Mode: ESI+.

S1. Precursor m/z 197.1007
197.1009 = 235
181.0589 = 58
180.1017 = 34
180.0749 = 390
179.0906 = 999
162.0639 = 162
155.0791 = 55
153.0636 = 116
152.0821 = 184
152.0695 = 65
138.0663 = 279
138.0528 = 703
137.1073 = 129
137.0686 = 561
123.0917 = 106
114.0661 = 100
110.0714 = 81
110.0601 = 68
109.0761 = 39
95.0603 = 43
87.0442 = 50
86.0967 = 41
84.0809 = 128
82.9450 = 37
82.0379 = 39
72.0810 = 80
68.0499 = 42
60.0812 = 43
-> Level 3: C6H14N4O2 | [M+Na]+ | Arginine or isomer | N=C(N)NCCCC(N)C(=O)O. Belongs to Organic acids and derivatives > Carboxylic acids and derivatives. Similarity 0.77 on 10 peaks. It comes off at 0.3 min.
Peak formulas, by exact mass: m/z 110.0714 C5H8N3+ (loss of CH6NNaO2); m/z 137.0686 C5H10N2NaO+ (loss of CH4N2O); m/z 138.0528 C5H9NNaO2+ (loss of CH5N3); m/z 155.0791 C5H12N2NaO2+ (loss of CH2N2); m/z 179.0906 C6H12N4NaO+ (loss of H2O); m/z 180.0749 C6H11N3NaO2+ (loss of NH3); m/z 197.1009 precursor

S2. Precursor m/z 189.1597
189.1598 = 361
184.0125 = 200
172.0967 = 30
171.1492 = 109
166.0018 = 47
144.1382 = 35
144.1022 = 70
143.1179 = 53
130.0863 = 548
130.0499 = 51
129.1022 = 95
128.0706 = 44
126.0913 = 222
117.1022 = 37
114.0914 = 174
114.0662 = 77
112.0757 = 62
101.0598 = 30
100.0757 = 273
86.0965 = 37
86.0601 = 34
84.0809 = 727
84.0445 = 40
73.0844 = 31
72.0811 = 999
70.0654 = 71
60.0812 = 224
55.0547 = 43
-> The ion is C9H21N2O2+. Confidence 1.00. It comes off at 0.3 min.
Peak formulas, by exact mass: m/z 55.0547 C4H7+ (loss of C5H14N2O2); m/z 60.0812 C3H10N+ (loss of C6H11NO2); m/z 70.0654 C4H8N+ (loss of C5H13NO2); m/z 72.0811 C4H10N+ (loss of C5H11NO2); m/z 84.0809 C5H10N+ (loss of C4H11NO2); m/z 100.0757 C5H10NO+ (loss of C4H11NO); m/z 112.0757 C6H10NO+ (loss of C3H11NO); m/z 114.0914 C6H12NO+ (loss of C3H9NO); m/z 126.0913 C7H12NO+ (loss of C2H9NO); m/z 129.1022 C6H13N2O+ (loss of C3H8O); m/z 130.0863 C6H12NO2+ (loss of C3H9N); m/z 143.1179 C7H15N2O+ (loss of C2H6O); m/z 144.1022 C7H14NO2+ (loss of C2H7N); m/z 171.1492 C9H19N2O+ (loss of H2O); m/z 189.1598 precursor

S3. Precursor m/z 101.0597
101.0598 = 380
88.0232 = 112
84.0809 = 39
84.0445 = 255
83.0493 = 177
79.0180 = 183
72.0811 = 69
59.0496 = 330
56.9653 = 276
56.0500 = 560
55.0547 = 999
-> Ion C5H9O2+, likely [M+H]+ of C5H8O2; structure open. Confidence 0.97. It comes off at 0.3 min.
Peak formulas, by exact mass: m/z 55.0547 C4H7+ (loss of CH2O2); m/z 59.0496 C3H7O+ (loss of C2H2O); m/z 83.0493 C5H7O+ (loss of H2O); m/z 101.0598 precursor
Structure candidates for C5H8O2 [M+H]+, most likely first: 5-valerolactone, O=C1CCCCO1 24%; 4-pentenoic acid, C=CCCC(=O)O 5%; Gamma-Valerolactone, CC1CCC(=O)O1 5%; Glutaraldehyde, O=CCCCC=O 3%; other 63%

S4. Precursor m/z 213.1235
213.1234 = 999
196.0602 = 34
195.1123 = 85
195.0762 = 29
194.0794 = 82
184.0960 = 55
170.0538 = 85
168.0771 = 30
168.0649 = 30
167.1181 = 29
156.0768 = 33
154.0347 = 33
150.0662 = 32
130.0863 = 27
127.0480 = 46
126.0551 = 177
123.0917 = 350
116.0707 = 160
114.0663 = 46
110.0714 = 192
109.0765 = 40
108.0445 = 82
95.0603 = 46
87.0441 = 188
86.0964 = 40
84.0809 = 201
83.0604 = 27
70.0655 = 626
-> Ion C10H17N2O3+, likely [M+H]+ of C10H16N2O3; structure open. Class: Carboxylic acids and derivatives. Confidence 0.95. It comes off at 0.3 min.
Peak formulas, by exact mass: m/z 70.0655 C4H8N+ (loss of C6H9NO3); m/z 83.0604 C4H7N2+ (loss of C6H10O3); m/z 84.0809 C5H10N+ (loss of C5H7NO3); m/z 86.0964 C5H12N+ (loss of C5H5NO3); m/z 87.0441 C4H7O2+ (loss of C6H10N2O); m/z 95.0603 C5H7N2+ (loss of C5H10O3); m/z 108.0445 C6H6NO+ (loss of C4H11NO2); m/z 109.0765 C6H9N2+ (loss of C4H8O3); m/z 116.0707 C5H10NO2+ (loss of C5H7NO); m/z 123.0917 C7H11N2+ (loss of C3H6O3); m/z 126.0551 C6H8NO2+ (loss of C4H9NO); m/z 130.0863 C6H12NO2+ (loss of C4H5NO); m/z 167.1181 C9H15N2O+ (loss of CH2O2); m/z 168.0649 C8H10NO3+ (loss of C2H7N); m/z 184.0960 C9H14NO3+ (loss of CH3N); m/z 195.1123 C10H15N2O2+ (loss of H2O); m/z 213.1234 precursor
Structure candidates for C10H16N2O3 [M+H]+, most likely first: Pro-Pro, O=C(O)C1CCCN1C(=O)C1CCCN1 48%; 2-cyclopropyl-2-(pyrrolidine-2-carbonylamino)acetic acid, O=C(NC(C(=O)O)C1CC1)C1CCCN1 3%; other 49%

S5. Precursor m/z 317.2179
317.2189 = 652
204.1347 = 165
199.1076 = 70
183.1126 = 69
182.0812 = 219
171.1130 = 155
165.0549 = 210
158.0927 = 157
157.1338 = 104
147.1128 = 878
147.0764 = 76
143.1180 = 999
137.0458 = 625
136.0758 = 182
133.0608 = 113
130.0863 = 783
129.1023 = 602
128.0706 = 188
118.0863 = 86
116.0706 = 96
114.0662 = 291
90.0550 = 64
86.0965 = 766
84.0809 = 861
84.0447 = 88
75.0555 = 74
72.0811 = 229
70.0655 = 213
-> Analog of isoleucylisoleucyllysine (CCC(C)C(N)C(=O)NC(C(=O)NC(CCCCN)C(=O)O)C(C)CC); mass difference -56.0626, -C4H8. That gives C14H28N4O4 ([M+H]+). The formula is firmer than the structure. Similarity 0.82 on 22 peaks. It comes off at 0.3 min.
Peak formulas, by exact mass: m/z 70.0655 C4H8N+; m/z 72.0811 C4H10N+; m/z 84.0447 C4H6NO+; m/z 84.0809 C5H10N+; m/z 86.0965 C5H12N+; m/z 114.0662 C4H8N3O+; m/z 118.0863 C5H12NO2+ (loss of C9H17N3O2); m/z 128.0706 C6H10NO2+ (loss of C8H19N3O2); m/z 129.1023 C6H13N2O+ (loss of C8H16N2O3); m/z 130.0863 C6H12NO2+ (loss of C8H17N3O2); m/z 136.0758 C8H10NO+ (loss of C6H19N3O3); m/z 143.1180 C7H15N2O+ (loss of C7H14N2O3); m/z 147.1128 C6H15N2O2+ (loss of C8H14N2O2); m/z 171.1130 C8H15N2O2+ (loss of C6H14N2O2); m/z 183.1126 C9H15N2O2+ (loss of C5H14N2O2); m/z 204.1347 C8H18N3O3+ (loss of C6H11NO); m/z 317.2189 precursor

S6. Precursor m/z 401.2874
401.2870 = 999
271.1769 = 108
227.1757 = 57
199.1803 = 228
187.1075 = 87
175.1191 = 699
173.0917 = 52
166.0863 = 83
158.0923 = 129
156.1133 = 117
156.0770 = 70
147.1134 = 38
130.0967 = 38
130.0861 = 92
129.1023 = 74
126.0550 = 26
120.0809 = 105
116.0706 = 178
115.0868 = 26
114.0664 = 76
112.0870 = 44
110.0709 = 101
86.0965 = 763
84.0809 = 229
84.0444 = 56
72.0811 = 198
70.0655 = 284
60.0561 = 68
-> Neutral formula C18H36N6O4 ([M+H]+); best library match leucylisoleucylarginine, SMILES CCC(C)C(NC(=O)C(N)CC(C)C)C(=O)NC(CCCN=C(N)N)C(=O)O. Stereochemistry is not determined. Compound class: Organic Polymers / Polypeptides. It comes off at 0.5 min.
Peak formulas, by exact mass: m/z 70.0655 C4H8N+; m/z 72.0811 C4H10N+; m/z 84.0444 C4H6NO+; m/z 84.0809 C5H10N+; m/z 86.0965 C5H12N+; m/z 110.0709 C5H8N3+; m/z 112.0870 C5H10N3+; m/z 114.0664 C4H8N3O+; m/z 115.0868 C5H11N2O+; m/z 116.0706 C5H10NO2+; m/z 120.0809 C8H10N+; m/z 129.1023 C6H13N2O+; m/z 130.0861 C6H12NO2+; m/z 130.0967 C5H12N3O+; m/z 147.1134 C6H15N2O2+; m/z 156.0770 C6H10N3O2+; m/z 156.1133 C7H14N3O+; m/z 158.0923 C6H12N3O2+; m/z 166.0863 C9H12NO2+; m/z 173.0917 C7H13N2O3+; m/z 175.1191 C6H15N4O2+; m/z 187.1075 C8H15N2O3+; m/z 199.1803 C11H23N2O+; m/z 227.1757 C12H23N2O2+ (loss of C6H14N4O2); m/z 271.1769 C12H23N4O3+ (loss of C6H14N2O); m/z 401.2870 precursor

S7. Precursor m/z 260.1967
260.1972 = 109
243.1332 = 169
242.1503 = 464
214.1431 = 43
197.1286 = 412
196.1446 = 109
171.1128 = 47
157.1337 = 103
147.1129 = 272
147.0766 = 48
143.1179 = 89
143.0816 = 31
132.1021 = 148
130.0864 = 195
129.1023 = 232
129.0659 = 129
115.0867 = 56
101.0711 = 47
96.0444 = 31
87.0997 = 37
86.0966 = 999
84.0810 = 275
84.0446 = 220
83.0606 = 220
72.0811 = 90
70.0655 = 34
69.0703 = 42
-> The ion is C12H26N3O3+. Class: Carboxylic acids and derivatives. Confidence 1.00. It comes off at 0.5 min.
Peak formulas, by exact mass: m/z 69.0703 C5H9+ (loss of C7H17N3O3); m/z 72.0811 C4H10N+ (loss of C8H16N2O3); m/z 83.0606 C4H7N2+ (loss of C8H19NO3); m/z 84.0446 C4H6NO+ (loss of C8H20N2O2); m/z 84.0810 C5H10N+ (loss of C7H16N2O3); m/z 86.0966 C5H12N+ (loss of C7H14N2O3); m/z 101.0711 C4H9N2O+ (loss of C8H17NO2); m/z 115.0867 C5H11N2O+ (loss of C7H15NO2); m/z 129.0659 C5H9N2O2+ (loss of C7H17NO); m/z 129.1023 C6H13N2O+ (loss of C6H13NO2); m/z 130.0864 C6H12NO2+ (loss of C6H14N2O); m/z 132.1021 C6H14NO2+ (loss of C6H12N2O); m/z 143.1179 C7H15N2O+ (loss of C5H11NO2); m/z 147.0766 C5H11N2O3+ (loss of C7H15N); m/z 147.1129 C6H15N2O2+ (loss of C6H11NO); m/z 157.1337 C8H17N2O+ (loss of C4H9NO2); m/z 171.1128 C8H15N2O2+ (loss of C4H11NO); m/z 196.1446 C10H18N3O+ (loss of C2H8O2); m/z 197.1286 C10H17N2O2+ (loss of C2H9NO); m/z 214.1431 C11H20NO3+ (loss of CH6N2); m/z 260.1972 precursor

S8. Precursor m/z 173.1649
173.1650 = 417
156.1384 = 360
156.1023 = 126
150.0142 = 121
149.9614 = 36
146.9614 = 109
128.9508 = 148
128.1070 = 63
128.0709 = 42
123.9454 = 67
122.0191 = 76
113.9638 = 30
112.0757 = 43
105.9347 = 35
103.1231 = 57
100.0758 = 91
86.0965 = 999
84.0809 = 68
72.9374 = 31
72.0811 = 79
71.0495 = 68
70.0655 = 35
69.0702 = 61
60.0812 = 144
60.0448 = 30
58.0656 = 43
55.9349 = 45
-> Ion C9H21N2O+, likely [M+H]+ of C9H20N2O; structure open. Class: Carboximidic acids and derivatives. Confidence 0.93. It comes off at 0.5 min.
Peak formulas, by exact mass: m/z 58.0656 C3H8N+ (loss of C6H13NO); m/z 60.0812 C3H10N+ (loss of C6H11NO); m/z 69.0702 C5H9+ (loss of C4H12N2O); m/z 71.0495 C4H7O+ (loss of C5H14N2); m/z 72.0811 C4H10N+ (loss of C5H11NO); m/z 84.0809 C5H10N+ (loss of C4H11NO); m/z 86.0965 C5H12N+ (loss of C4H9NO); m/z 100.0758 C5H10NO+ (loss of C4H11N); m/z 103.1231 C5H15N2+ (loss of C4H6O); m/z 128.1070 C7H14NO+ (loss of C2H7N); m/z 156.1384 C9H18NO+ (loss of NH3); m/z 173.1650 precursor

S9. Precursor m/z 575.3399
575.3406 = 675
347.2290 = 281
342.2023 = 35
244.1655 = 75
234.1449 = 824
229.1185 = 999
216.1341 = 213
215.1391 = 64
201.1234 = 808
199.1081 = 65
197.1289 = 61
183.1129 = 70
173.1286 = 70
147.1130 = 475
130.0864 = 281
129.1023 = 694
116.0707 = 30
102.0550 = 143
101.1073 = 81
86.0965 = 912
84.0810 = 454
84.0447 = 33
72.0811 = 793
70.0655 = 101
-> Ion C25H47N6O9+, likely [M+H]+ of C25H46N6O9; structure open. Class: Carboxylic acids and derivatives. Confidence 1.00. It comes off at 0.5 min.
Peak formulas, by exact mass: m/z 70.0655 C4H8N+; m/z 72.0811 C4H10N+; m/z 84.0810 C5H10N+; m/z 86.0965 C5H12N+; m/z 101.1073 C5H13N2+; m/z 102.0550 C4H8NO2+; m/z 129.1023 C6H13N2O+; m/z 130.0864 C6H12NO2+; m/z 147.1130 C6H15N2O2+; m/z 173.1286 C8H17N2O2+; m/z 183.1129 C9H15N2O2+; m/z 197.1289 C10H17N2O2+; m/z 199.1081 C9H15N2O3+; m/z 201.1234 C9H17N2O3+; m/z 215.1391 C10H19N2O3+; m/z 216.1341 C9H18N3O3+; m/z 229.1185 C10H17N2O4+; m/z 234.1449 C9H20N3O4+; m/z 244.1655 C11H22N3O3+; m/z 347.2290 C15H31N4O5+; m/z 575.3406 precursor
Structure candidates for C25H46N6O9 [M+H]+, most likely first: CCC(C)C(NC(=O)C(CCC(=O)O)NC(=O)C(N)C(C)C)C(=O)NC(CO)C(=O)NC(CCCCN)C(=O)O (in silico) 13%; other 87%

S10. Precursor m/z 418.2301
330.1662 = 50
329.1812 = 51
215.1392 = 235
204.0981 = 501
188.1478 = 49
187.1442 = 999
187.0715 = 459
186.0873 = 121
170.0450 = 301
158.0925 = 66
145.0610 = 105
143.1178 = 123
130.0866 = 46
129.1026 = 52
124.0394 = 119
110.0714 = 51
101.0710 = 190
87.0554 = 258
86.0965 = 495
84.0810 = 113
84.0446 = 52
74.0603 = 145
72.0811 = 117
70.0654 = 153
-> Ion C17H32N5O7+, likely [M+H]+ of C17H31N5O7; structure open. Class: Polypeptides. Confidence 0.99. It comes off at 0.6 min.
Peak formulas, by exact mass: m/z 70.0654 C4H8N+; m/z 72.0811 C4H10N+; m/z 74.0603 C3H8NO+; m/z 84.0446 C4H6NO+; m/z 84.0810 C5H10N+; m/z 86.0965 C5H12N+; m/z 87.0554 C3H7N2O+; m/z 101.0710 C4H9N2O+; m/z 110.0714 C5H8N3+; m/z 124.0394 C6H6NO2+; m/z 129.1026 C6H13N2O+; m/z 130.0866 C6H12NO2+; m/z 143.1178 C7H15N2O+; m/z 145.0610 C5H9N2O3+; m/z 158.0925 C6H12N3O2+; m/z 170.0450 C7H8NO4+; m/z 186.0873 C7H12N3O3+; m/z 187.0715 C7H11N2O4+; m/z 187.1442 C9H19N2O2+; m/z 204.0981 C7H14N3O4+; m/z 215.1392 C10H19N2O3+; m/z 329.1812 C14H25N4O5+ (loss of C3H7NO2); m/z 330.1662 C14H24N3O6+ (loss of C3H8N2O)
Structure candidates for C17H31N5O7 [M+H]+, most likely first: CC(C)CC(NC(=O)C(N)C(C)O)C(=O)NC(CC(N)=O)C(=O)NC(C)C(=O)O (in silico) 10%; CCC(C)C(NC(=O)C(N)C(C)O)C(=O)NC(CC(N)=O)C(=O)NC(C)C(=O)O (in silico) 4%; other 86%

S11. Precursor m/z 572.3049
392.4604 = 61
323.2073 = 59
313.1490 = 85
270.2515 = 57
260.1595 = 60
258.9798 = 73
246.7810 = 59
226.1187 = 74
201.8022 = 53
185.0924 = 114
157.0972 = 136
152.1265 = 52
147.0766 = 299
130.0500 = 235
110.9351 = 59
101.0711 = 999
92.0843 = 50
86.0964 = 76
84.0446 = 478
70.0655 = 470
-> Ion C24H42N7O9+, likely [M+H]+ of C24H41N7O9; structure open. Class: Polypeptides. Confidence 0.93. It comes off at 0.8 min.
Peak formulas, by exact mass: m/z 70.0655 C4H8N+; m/z 84.0446 C4H6NO+; m/z 86.0964 C5H12N+; m/z 101.0711 C4H9N2O+; m/z 130.0500 C5H8NO3+; m/z 147.0766 C5H11N2O3+; m/z 157.0972 C7H13N2O2+; m/z 185.0924 C8H13N2O3+; m/z 226.1187 C10H16N3O3+; m/z 313.1490 C12H25O9+

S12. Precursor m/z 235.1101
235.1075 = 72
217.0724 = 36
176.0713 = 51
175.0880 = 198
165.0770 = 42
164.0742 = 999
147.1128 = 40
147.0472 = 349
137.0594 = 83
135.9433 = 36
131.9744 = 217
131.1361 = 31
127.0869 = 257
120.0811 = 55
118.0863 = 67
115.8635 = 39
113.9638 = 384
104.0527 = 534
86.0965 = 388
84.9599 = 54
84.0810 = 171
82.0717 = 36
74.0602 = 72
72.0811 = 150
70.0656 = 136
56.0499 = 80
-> Ion C9H19N2O3S+, likely [M+H]+ of C9H18N2O3S; structure open. Class: Carboxylic acids and derivatives. Confidence 0.91. It comes off at 0.8 min.
Peak formulas, by exact mass: m/z 56.0499 C3H6N+ (loss of C6H13NO3S); m/z 70.0656 C4H8N+ (loss of C5H11NO3S); m/z 72.0811 C4H10N+ (loss of C5H9NO3S); m/z 74.0602 C3H8NO+ (loss of C6H11NO2S); m/z 84.0810 C5H10N+ (loss of C4H9NO3S); m/z 86.0965 C5H12N+ (loss of C4H7NO3S); m/z 104.0527 C4H10NS+ (loss of C5H9NO3); m/z 113.9638 C3NO2S+ (loss of C6H19NO); m/z 118.0863 C5H12NO2+ (loss of C4H7NOS); m/z 120.0811 C8H10N+ (loss of CH9NO3S); m/z 127.0869 C6H11N2O+ (loss of C3H8O2S); m/z 137.0594 C8H9O2+ (loss of CH10N2OS); m/z 147.0472 C6H11O2S+ (loss of C3H8N2O); m/z 164.0742 C6H14NO2S+ (loss of C3H5NO)

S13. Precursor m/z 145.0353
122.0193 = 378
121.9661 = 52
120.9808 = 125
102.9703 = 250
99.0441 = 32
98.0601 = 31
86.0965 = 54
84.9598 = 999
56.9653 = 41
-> Not annotated. It comes off at 1.0 min.

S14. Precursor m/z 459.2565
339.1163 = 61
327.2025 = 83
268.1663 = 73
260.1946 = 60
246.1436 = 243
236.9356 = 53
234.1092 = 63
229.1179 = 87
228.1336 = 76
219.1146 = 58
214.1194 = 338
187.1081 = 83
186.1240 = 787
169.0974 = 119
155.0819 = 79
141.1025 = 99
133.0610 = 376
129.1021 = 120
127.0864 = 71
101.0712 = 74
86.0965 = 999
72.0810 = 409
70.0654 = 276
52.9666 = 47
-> Ion C19H35N6O7+, likely [M+H]+ of C19H34N6O7; structure open. Class: Polypeptides. Confidence 0.99. It comes off at 1.0 min.
Peak formulas, by exact mass: m/z 70.0654 C4H8N+; m/z 72.0810 C4H10N+; m/z 86.0965 C5H12N+; m/z 101.0712 C4H9N2O+; m/z 127.0864 C6H11N2O+; m/z 129.1021 C6H13N2O+; m/z 133.0610 C4H9N2O3+; m/z 141.1025 C7H13N2O+; m/z 155.0819 C7H11N2O2+; m/z 169.0974 C8H13N2O2+; m/z 186.1240 C8H16N3O2+; m/z 187.1081 C8H15N2O3+; m/z 214.1194 C9H16N3O3+; m/z 228.1336 C10H18N3O3+; m/z 229.1179 C10H17N2O4+; m/z 234.1092 C8H16N3O5+; m/z 268.1663 C13H22N3O3+ (loss of C6H13N3O4); m/z 327.2025 C15H27N4O4+ (loss of C4H8N2O3)

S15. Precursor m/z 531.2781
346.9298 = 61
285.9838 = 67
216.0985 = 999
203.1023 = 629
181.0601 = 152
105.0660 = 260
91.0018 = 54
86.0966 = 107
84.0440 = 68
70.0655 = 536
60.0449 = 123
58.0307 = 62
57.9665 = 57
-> Ion C22H39N6O9+, likely [M+H]+ of C22H38N6O9; structure open. Class: Polypeptides. Confidence 0.91. It comes off at 1.1 min.
Peak formulas, by exact mass: m/z 60.0449 C2H6NO+; m/z 70.0655 C4H8N+; m/z 84.0440 C4H6NO+; m/z 86.0966 C5H12N+; m/z 91.0018 C2H3O4+; m/z 105.0660 C3H9N2O2+; m/z 181.0601 C8H9N2O3+; m/z 203.1023 C8H15N2O4+; m/z 216.0985 C8H14N3O4+

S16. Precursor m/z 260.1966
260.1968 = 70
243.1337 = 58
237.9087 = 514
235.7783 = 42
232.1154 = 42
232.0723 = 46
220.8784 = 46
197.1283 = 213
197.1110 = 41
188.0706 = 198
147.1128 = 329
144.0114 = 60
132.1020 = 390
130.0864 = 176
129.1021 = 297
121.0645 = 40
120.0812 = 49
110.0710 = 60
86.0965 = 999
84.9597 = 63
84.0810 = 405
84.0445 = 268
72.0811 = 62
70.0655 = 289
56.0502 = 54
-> Ion C12H26N3O3+, likely [M+H]+ of C12H25N3O3; structure open. Class: Carboxylic acids and derivatives. Confidence 0.94. It comes off at 1.2 min.
Peak formulas, by exact mass: m/z 56.0502 C3H6N+; m/z 70.0655 C4H8N+ (loss of C8H18N2O3); m/z 72.0811 C4H10N+ (loss of C8H16N2O3); m/z 84.0445 C4H6NO+ (loss of C8H20N2O2); m/z 84.0810 C5H10N+ (loss of C7H16N2O3); m/z 86.0965 C5H12N+ (loss of C7H14N2O3); m/z 110.0710 C5H8N3+ (loss of C7H18O3); m/z 120.0812 C8H10N+ (loss of C4H16N2O3); m/z 121.0645 C8H9O+ (loss of C4H17N3O2); m/z 129.1021 C6H13N2O+ (loss of C6H13NO2); m/z 130.0864 C6H12NO2+ (loss of C6H14N2O); m/z 132.1020 C6H14NO2+ (loss of C6H12N2O); m/z 147.1128 C6H15N2O2+ (loss of C6H11NO); m/z 197.1283 C10H17N2O2+ (loss of C2H9NO); m/z 260.1968 precursor
Structure candidates for C12H25N3O3 [M+H]+, most likely first: isoleucyl-lysine, CCC(C)C(N)C(=O)NC(CCCCN)C(=O)O 11%; leucyllysine, CC(C)CC(N)C(=O)NC(CCCCN)C(=O)O 6%; H-Lys-Leu-OH, CC(C)CC(NC(=O)C(N)CCCCN)C(=O)O 4%; Lysyl-Isoleucine, CCC(C)C(NC(=O)C(N)CCCCN)C(=O)O 4%; other 75%

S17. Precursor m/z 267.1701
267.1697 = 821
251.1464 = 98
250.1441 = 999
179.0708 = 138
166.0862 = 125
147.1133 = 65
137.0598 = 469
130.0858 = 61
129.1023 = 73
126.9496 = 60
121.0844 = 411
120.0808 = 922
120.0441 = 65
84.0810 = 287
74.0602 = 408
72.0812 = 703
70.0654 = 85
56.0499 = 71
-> Ion C14H23N2O3+, likely [M+H]+ of C14H22N2O3; structure open. Class: Phenols. Confidence 0.97. It comes off at 1.3 min.
Peak formulas, by exact mass: m/z 56.0499 C3H6N+; m/z 70.0654 C4H8N+ (loss of C10H15NO3); m/z 72.0812 C4H10N+ (loss of C10H13NO3); m/z 74.0602 C3H8NO+ (loss of C11H15NO2); m/z 84.0810 C5H10N+ (loss of C9H13NO3); m/z 120.0441 C7H6NO+ (loss of C7H17NO2); m/z 120.0808 C8H10N+ (loss of C6H13NO3); m/z 129.1023 C6H13N2O+ (loss of C8H10O2); m/z 130.0858 C6H12NO2+ (loss of C8H11NO); m/z 137.0598 C8H9O2+ (loss of C6H14N2O); m/z 147.1133 C6H15N2O2+ (loss of C8H8O); m/z 166.0862 C9H12NO2+ (loss of C5H11NO); m/z 179.0708 C10H11O3+ (loss of C4H12N2); m/z 250.1441 C14H20NO3+ (loss of NH3); m/z 267.1697 precursor
Structure candidates for C14H22N2O3 [M+H]+, most likely first: COc1cc(CCC(=O)NCCCCN)ccc1O 48%; COc1ccc(CCC(=O)NCCCCN)cc1O (in silico) 3%; other 49%

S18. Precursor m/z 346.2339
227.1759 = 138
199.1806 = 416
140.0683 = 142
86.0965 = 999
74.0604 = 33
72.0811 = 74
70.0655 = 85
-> Ion C16H32N3O5+, likely [M+H]+ of C16H31N3O5; structure open. Class: Polypeptides. Confidence 0.98. It comes off at 1.5 min.
Peak formulas, by exact mass: m/z 70.0655 C4H8N+; m/z 72.0811 C4H10N+; m/z 86.0965 C5H12N+; m/z 199.1806 C11H23N2O+ (loss of C5H9NO4); m/z 227.1759 C12H23N2O2+ (loss of C4H9NO3)

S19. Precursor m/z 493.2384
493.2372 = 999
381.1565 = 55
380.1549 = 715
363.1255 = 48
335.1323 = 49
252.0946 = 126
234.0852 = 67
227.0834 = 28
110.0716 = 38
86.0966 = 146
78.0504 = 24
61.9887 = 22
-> Ion C20H34N6NaO7+, likely [M+Na]+ of C20H34N6O7; structure open. Confidence 0.91. It comes off at 1.9 min.
Peak formulas, by exact mass: m/z 86.0966 C5H12N+; m/z 110.0716 C5H8N3+; m/z 234.0852 C9H13N3NaO3+; m/z 493.2372 precursor
Structure candidates for C20H34N6O7 [M+Na]+, most likely first: CCC(C)C(NC(=O)C(CCC(N)=O)NC(=O)C1CCCN1C(=O)C(N)CC(N)=O)C(=O)O (in silico) 10%; other 90%

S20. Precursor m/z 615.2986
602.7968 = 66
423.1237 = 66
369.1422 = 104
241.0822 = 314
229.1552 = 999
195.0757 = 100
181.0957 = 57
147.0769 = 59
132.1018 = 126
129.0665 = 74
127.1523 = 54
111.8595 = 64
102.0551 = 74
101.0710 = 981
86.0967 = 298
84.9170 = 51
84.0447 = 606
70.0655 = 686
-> Ion C26H43N6O11+, likely [M+H]+ of C26H42N6O11; structure open. Confidence 0.92. It comes off at 2.0 min.
Peak formulas, by exact mass: m/z 70.0655 C4H8N+; m/z 84.0447 C4H6NO+; m/z 86.0967 C5H12N+; m/z 101.0710 C4H9N2O+; m/z 102.0551 C4H8NO2+; m/z 129.0665 C5H9N2O2+; m/z 132.1018 C6H14NO2+; m/z 147.0769 C5H11N2O3+; m/z 195.0757 C9H11N2O3+; m/z 229.1552 C11H21N2O3+; m/z 241.0822 C10H13N2O5+

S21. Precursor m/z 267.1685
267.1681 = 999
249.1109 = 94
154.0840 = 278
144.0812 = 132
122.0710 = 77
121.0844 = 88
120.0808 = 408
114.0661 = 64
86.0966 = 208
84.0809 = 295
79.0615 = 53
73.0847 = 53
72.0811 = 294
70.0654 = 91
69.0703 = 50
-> Ion C12H24N2NaO3+, likely [M+Na]+ of C12H24N2O3; structure open. Class: Carboxylic acids and derivatives. Confidence 0.93. It comes off at 2.0 min.
Peak formulas, by exact mass: m/z 69.0703 C5H9+ (loss of C7H15N2NaO3); m/z 70.0654 C4H8N+ (loss of C8H16NNaO3); m/z 72.0811 C4H10N+ (loss of C8H14NNaO3); m/z 84.0809 C5H10N+ (loss of C7H14NNaO3); m/z 86.0966 C5H12N+ (loss of C7H12NNaO3); m/z 120.0808 C8H10N+ (loss of C4H14NNaO3); m/z 144.0812 C10H10N+ (loss of C2H14NNaO3); m/z 154.0840 C6H13NNaO2+ (loss of C6H11NO); m/z 267.1681 precursor
Structure candidates for C12H24N2O3 [M+Na]+, most likely first: Leucylleucine, CC(C)CC(N)C(=O)NC(CC(C)C)C(=O)O 20%; Isoleucylisoleucine, CCC(C)C(N)C(=O)NC(C(=O)O)C(C)CC 9%; H-Ile-Leu-OH, CCC(C)C(N)C(=O)NC(CC(C)C)C(=O)O 7%; H-Leu-Ile-OH, CCC(C)C(NC(=O)C(N)CC(C)C)C(=O)O 5%; other 59%

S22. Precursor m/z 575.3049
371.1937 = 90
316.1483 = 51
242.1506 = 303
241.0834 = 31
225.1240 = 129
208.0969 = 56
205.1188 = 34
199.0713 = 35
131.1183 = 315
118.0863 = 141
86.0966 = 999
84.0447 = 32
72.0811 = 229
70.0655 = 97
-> Ion C24H43N6O10+, likely [M+H]+ of C24H42N6O10; structure open. Class: Carboxylic acids and derivatives. Confidence 0.91. It comes off at 2.1 min.
Peak formulas, by exact mass: m/z 70.0655 C4H8N+; m/z 72.0811 C4H10N+; m/z 86.0966 C5H12N+; m/z 118.0863 C5H12NO2+; m/z 131.1183 C6H15N2O+; m/z 208.0969 C11H14NO3+; m/z 225.1240 C11H17N2O3+; m/z 242.1506 C11H20N3O3+; m/z 371.1937 C16H27N4O6+
